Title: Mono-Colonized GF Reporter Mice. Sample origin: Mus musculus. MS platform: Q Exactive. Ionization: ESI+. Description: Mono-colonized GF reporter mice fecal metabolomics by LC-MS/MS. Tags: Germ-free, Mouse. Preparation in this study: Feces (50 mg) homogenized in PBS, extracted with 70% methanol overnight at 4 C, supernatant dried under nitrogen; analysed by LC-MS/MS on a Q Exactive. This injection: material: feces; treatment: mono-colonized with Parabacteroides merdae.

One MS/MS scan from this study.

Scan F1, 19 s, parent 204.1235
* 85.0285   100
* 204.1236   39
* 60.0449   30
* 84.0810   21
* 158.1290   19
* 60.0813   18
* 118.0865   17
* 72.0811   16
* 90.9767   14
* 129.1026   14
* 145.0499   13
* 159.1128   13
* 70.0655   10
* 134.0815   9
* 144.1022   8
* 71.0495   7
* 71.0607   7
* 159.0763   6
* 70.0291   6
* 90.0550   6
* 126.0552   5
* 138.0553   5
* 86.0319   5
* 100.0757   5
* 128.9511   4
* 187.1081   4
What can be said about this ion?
Composition C9H18NO4+; not identified further.
Peaks:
60.0449 C2H6NO+ loss of C7H12O3
60.0813 C3H10N+ loss of C6H8O4
70.0291 C3H4NO+ loss of C6H14O3
70.0655 C4H8N+ loss of C5H10O4
71.0495 C4H7O+ loss of C5H11NO3
72.0811 C4H10N+ loss of C5H8O4
84.0810 C5H10N+ loss of C4H8O4
85.0285 C4H5O2+ loss of C5H13NO2
90.0550 C3H8NO2+ loss of C6H10O2
100.0757 C5H10NO+ loss of C4H8O3
118.0865 C5H12NO2+ loss of C4H6O2
126.0552 C6H8NO2+ loss of C3H10O2
134.0815 C5H12NO3+ loss of C4H6O
138.0553 C7H8NO2+ loss of C2H10O2
144.1022 C7H14NO2+ loss of C2H4O2
145.0499 C6H9O4+ loss of C3H9N
204.1236 C9H18NO4+ (precursor)
